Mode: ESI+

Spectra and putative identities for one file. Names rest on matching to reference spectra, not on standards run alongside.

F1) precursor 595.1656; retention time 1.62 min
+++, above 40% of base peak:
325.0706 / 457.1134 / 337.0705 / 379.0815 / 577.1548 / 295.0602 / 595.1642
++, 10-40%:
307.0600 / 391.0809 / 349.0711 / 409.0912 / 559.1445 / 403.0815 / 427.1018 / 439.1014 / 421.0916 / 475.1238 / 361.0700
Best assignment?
[M+H]+, C27H30O15, O=c1cc(-c2ccc(O)cc2)oc2c(C3OC(CO)C(O)C(O)C3O)c(O)c(C3OC(CO)C(O)C(O)C3O)c(O)c12, Vicenin 2 [level 2] Could also be 5,7-dihydroxy-3-(4-hydroxyphenyl)-6,8-bis[3,4,5-trihydroxy-6-(hydroxymethyl)oxan-2-yl]chromen-4-one (O=c1c(-c2ccc(O)cc2)coc2c(C3OC(CO)C(O)C(O)C3O)c(O)c(C3OC(CO)C(O)C(O)C3O)c(O)c12).
Peaks: 595.1642 = precursor | 577.1548 = C27H29O14+ loss of H2O | 559.1445 = C27H27O13+ loss of 2 H2O | 475.1238 = C23H23O11+ | 457.1134 = C23H21O10+ | 427.1018 = C22H19O9+ | 337.0705 = C19H13O6+ | 325.0706 = C18H13O6+ | 307.0600 = C18H11O5+ | 295.0602 = C17H11O5+

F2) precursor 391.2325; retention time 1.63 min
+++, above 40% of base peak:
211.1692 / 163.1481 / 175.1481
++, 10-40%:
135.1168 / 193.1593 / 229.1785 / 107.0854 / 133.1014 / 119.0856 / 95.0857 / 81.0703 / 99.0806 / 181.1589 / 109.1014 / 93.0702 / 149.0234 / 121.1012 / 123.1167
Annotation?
Ion C19H35O8+, likely [M+H]+ of C19H34O8; structure open.
Peaks: 211.1692 = C13H23O2+ | 193.1593 = C13H21O+ | 181.1589 = C12H21O+ | 175.1481 = C13H19+ | 163.1481 = C12H19+ | 149.0234 = C8H5O3+ | 135.1168 = C10H15+ | 133.1014 = C10H13+ | 123.1167 = C9H15+ | 121.1012 = C9H13+ | 119.0856 = C9H11+ | 109.1014 = C8H13+ | 107.0854 = C8H11+ | 99.0806 = C6H11O+ | 95.0857 = C7H11+ | 93.0702 = C7H9+ | 81.0703 = C6H9+

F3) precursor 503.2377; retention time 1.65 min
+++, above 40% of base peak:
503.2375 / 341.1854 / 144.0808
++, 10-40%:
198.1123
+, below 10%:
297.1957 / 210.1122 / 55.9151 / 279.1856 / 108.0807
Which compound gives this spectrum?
Ion C26H35N2O8+, likely [M+H]+ of C26H34N2O8; structure open.
Peaks: 503.2375 = precursor | 341.1854 = C20H25N2O3+ | 297.1957 = C19H25N2O+ | 279.1856 = C19H23N2+ | 210.1122 = C11H16NO3+ | 198.1123 = C10H16NO3+ | 144.0808 = C10H10N+ | 108.0807 = C7H10N+

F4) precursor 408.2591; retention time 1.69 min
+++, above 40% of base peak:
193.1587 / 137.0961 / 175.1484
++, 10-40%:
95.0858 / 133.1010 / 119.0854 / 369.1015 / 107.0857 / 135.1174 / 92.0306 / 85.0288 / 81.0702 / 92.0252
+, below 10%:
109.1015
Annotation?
Ion C19H38NO8+, likely [M+NH4]+ of C19H34O8; structure open.
Peaks: 193.1587 = C13H21O+ | 175.1484 = C13H19+ | 137.0961 = C9H13O+ | 135.1174 = C10H15+ | 133.1010 = C10H13+ | 119.0854 = C9H11+ | 109.1015 = C8H13+ | 107.0857 = C8H11+ | 95.0858 = C7H11+ | 92.0252 = C6H4O+• | 85.0288 = C4H5O2+ | 81.0702 = C6H9+

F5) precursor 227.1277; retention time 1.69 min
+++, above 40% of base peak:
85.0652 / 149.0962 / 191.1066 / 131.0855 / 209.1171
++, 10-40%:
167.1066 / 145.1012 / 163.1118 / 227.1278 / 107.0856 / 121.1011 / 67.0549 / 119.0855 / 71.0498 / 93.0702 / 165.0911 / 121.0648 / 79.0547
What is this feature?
Level 3: C12H18O4 | [M+H]+ | 12-hydroxyjasmonic acid or isomer | O=C(O)CC1CCC(=O)C1CC=CCCO.
Peaks: 227.1278 = precursor | 209.1171 = C12H17O3+ loss of H2O | 191.1066 = C12H15O2+ loss of 2 H2O | 167.1066 = C10H15O2+ loss of C2H4O2 | 165.0911 = C10H13O2+ loss of C2H6O2 | 163.1118 = C11H15O+ loss of CH2O2 + H2O | 149.0962 = C10H13O+ loss of C2H6O3 | 145.1012 = C11H13+ loss of CH6O4 | 131.0855 = C10H11+ loss of C2H8O4 | 119.0855 = C9H11+ | 93.0702 = C7H9+ | 85.0652 = C5H9O+ | 79.0547 = C6H7+ | 71.0498 = C4H7O+ | 67.0549 = C5H7+

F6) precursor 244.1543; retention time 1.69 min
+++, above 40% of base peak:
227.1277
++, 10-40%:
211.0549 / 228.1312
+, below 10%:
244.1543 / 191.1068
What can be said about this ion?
The ion is C12H22NO4+.
Peaks: 244.1543 = precursor | 227.1277 = C12H19O4+ loss of NH3 | 191.1068 = C12H15O2+ loss of 2 H2O + NH3
Chance of each structure for C12H18O4 [M+NH4]+: Allixin, CCCCCc1oc(C)c(OC)c(=O)c1O 0.18 | none of these 0.82

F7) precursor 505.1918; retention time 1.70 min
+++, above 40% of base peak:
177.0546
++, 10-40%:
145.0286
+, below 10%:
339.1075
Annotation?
The ion is C22H33O13+.
Peaks: 339.1075 = C16H19O8+ | 177.0546 = C10H9O3+ | 145.0286 = C9H5O2+
Chance of each structure for C22H32O13 [M+H]+: COc1ccc(C=CC(=O)OCC2OC(OCC(O)C(O)C(O)C(C)O)C(O)C(O)C2O)cc1O 0.28 | none of these 0.72

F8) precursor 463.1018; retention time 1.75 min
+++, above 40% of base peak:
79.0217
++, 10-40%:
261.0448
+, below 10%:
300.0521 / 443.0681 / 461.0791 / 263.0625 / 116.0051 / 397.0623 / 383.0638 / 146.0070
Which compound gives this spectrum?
Unassigned.

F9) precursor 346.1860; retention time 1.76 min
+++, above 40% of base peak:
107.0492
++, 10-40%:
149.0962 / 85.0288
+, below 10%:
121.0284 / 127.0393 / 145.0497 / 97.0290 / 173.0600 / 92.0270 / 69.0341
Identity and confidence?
The ion is C16H28NO7+. Likely class: Fatty Acyls.
Peaks: 173.0600 = C11H9O2+ | 149.0962 = C10H13O+ | 145.0497 = C6H9O4+ | 127.0393 = C6H7O3+ | 121.0284 = C7H5O2+ | 107.0492 = C7H7O+ | 97.0290 = C5H5O2+ | 85.0288 = C4H5O2+ | 69.0341 = C4H5O+

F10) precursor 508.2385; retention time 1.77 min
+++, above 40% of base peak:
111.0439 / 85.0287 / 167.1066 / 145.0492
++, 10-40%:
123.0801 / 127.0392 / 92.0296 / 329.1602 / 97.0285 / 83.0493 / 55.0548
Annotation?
Ion C22H38NO12+, likely [M+NH4]+ of C22H34O12; structure open.
Peaks: 329.1602 = C16H25O7+ | 167.1066 = C10H15O2+ | 145.0492 = C6H9O4+ | 127.0392 = C6H7O3+ | 123.0801 = C8H11O+ | 111.0439 = C6H7O2+ | 97.0285 = C5H5O2+ | 85.0287 = C4H5O2+ | 83.0493 = C5H7O+ | 55.0548 = C4H7+

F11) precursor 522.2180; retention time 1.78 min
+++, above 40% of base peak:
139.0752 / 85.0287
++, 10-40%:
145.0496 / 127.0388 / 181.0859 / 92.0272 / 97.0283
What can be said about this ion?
Ion C22H36NO13+, likely [M+NH4]+ of C22H32O13; structure open.
Peaks: 181.0859 = C10H13O3+ | 145.0496 = C6H9O4+ | 139.0752 = C8H11O2+ | 127.0388 = C6H7O3+ | 97.0283 = C5H5O2+ | 85.0287 = C4H5O2+

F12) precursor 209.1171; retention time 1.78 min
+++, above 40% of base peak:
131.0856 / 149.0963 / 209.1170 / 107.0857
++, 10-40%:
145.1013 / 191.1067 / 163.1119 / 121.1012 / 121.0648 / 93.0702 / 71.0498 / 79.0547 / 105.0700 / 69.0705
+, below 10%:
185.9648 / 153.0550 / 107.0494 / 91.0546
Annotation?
The ion is C12H17O3+.
Peaks: 209.1170 = precursor | 191.1067 = C12H15O2+ loss of H2O | 163.1119 = C11H15O+ loss of CH2O2 | 153.0550 = C8H9O3+ loss of C4H8 | 149.0963 = C10H13O+ loss of C2H4O2 | 145.1013 = C11H13+ loss of CH2O2 + H2O | 131.0856 = C10H11+ loss of C2H6O3 | 121.1012 = C9H13+ loss of C3H4O3 | 121.0648 = C8H9O+ loss of C4H8O2 | 107.0857 = C8H11+ | 107.0494 = C7H7O+ | 105.0700 = C8H9+ | 93.0702 = C7H9+ | 91.0546 = C7H7+ | 79.0547 = C6H7+ | 71.0498 = C4H7O+ | 69.0705 = C5H9+

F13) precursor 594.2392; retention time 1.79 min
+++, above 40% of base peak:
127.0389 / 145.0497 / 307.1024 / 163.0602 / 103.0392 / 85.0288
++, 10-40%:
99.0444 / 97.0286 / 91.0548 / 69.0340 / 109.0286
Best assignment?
Ion C25H40NO15+, likely [M+NH4]+ of C25H36O15; structure open.
Peaks: 307.1024 = C12H19O9+ | 163.0602 = C6H11O5+ | 145.0497 = C6H9O4+ | 127.0389 = C6H7O3+ | 109.0286 = C6H5O2+ | 103.0392 = C4H7O3+ | 99.0444 = C5H7O2+ | 97.0286 = C5H5O2+ | 91.0548 = C7H7+ | 85.0288 = C4H5O2+ | 69.0340 = C4H5O+

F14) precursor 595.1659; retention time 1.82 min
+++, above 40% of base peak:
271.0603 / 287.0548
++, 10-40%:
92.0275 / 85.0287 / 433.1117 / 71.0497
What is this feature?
The ion is C27H31O15+.
Peaks: 433.1117 = C21H21O10+ | 287.0548 = C15H11O6+ | 271.0603 = C15H11O5+ | 85.0287 = C4H5O2+ | 71.0497 = C4H7O+

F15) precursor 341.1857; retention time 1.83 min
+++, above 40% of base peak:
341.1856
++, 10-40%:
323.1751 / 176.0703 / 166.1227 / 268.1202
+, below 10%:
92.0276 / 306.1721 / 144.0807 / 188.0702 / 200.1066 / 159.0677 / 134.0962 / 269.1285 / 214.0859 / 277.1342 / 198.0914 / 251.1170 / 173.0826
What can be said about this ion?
The ion is C20H25N2O3+.
Peaks: 341.1856 = precursor | 323.1751 = C20H23N2O2+ loss of H2O | 306.1721 = C20H22N2O+• | 277.1342 = C18H17N2O+ loss of C2H8O2 | 269.1285 = C16H17N2O2+ loss of C4H8O | 268.1202 = C16H16N2O2+• | 251.1170 = C16H15N2O+ loss of C4H10O2 | 214.0859 = C13H12NO2+ | 200.1066 = C13H14NO+ | 198.0914 = C13H12NO+ | 188.0702 = C11H10NO2+ | 176.0703 = C10H10NO2+ | 166.1227 = C10H16NO+ | 144.0807 = C10H10N+ | 134.0962 = C9H12N+

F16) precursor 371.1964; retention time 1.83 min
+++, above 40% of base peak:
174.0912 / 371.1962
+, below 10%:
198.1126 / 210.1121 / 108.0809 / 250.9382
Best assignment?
The ion is C21H27N2O4+.
Peaks: 371.1962 = precursor | 210.1121 = C11H16NO3+ | 198.1126 = C10H16NO3+ | 174.0912 = C11H12NO+ | 108.0809 = C7H10N+

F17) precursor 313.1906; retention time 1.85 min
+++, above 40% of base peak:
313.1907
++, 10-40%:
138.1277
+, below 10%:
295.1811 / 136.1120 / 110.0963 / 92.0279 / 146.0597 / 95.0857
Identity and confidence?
The ion is C19H25N2O2+. Possibly formed in the source.
Peaks: 313.1907 = precursor | 295.1811 = C19H23N2O+ loss of H2O | 146.0597 = C9H8NO+ | 138.1277 = C9H16N+ | 136.1120 = C9H14N+ | 110.0963 = C7H12N+ | 95.0857 = C7H11+

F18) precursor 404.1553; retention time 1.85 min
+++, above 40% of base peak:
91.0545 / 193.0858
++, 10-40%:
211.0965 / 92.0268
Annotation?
Ion C17H26NO10+, likely [M+NH4]+ of C17H22O10; structure open.
Peaks: 211.0965 = C11H15O4+ | 193.0858 = C11H13O3+ | 91.0545 = C7H7+
Chance of each structure for C17H22O10 [M+NH4]+: O=C(Cc1ccccc1)OCC(CO)OC1OC(C(=O)O)C(O)C(O)C1O (in silico) 0.07 | O=C(Cc1ccccc1)OCC(O)COC1OC(C(=O)O)C(O)C(O)C1O (in silico) 0.04 | none of these 0.89

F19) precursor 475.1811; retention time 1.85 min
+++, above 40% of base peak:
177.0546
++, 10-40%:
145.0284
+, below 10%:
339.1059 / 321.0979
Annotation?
Ion C21H31O12+, likely [M+H]+ of C21H30O12; structure open. Likely class: Fatty Acyls.
Peaks: 177.0546 = C10H9O3+ | 145.0284 = C9H5O2+

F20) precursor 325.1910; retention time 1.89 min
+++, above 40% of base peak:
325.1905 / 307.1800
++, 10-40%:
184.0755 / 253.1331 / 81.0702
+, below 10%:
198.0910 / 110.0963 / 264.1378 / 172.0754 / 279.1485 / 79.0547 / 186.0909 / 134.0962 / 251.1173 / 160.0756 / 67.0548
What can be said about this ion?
Putatively Quinidine (C20H24N2O2, [M+H]+): C=CC1CN2CCC1CC2C(O)c1ccnc2ccc(OC)cc12.
Peaks: 325.1905 = precursor | 307.1800 = C20H23N2O+ loss of H2O | 279.1485 = C18H19N2O+ loss of C2H6O | 264.1378 = C18H18NO+ loss of C2H7NO | 253.1331 = C16H17N2O+ loss of C4H8O | 251.1173 = C16H15N2O+ loss of C4H10O | 198.0910 = C13H12NO+ | 186.0909 = C12H12NO+ | 184.0755 = C12H10NO+ | 172.0754 = C11H10NO+ | 160.0756 = C10H10NO+ | 134.0962 = C9H12N+ | 110.0963 = C7H12N+ | 81.0702 = C6H9+ | 79.0547 = C6H7+ | 67.0548 = C5H7+
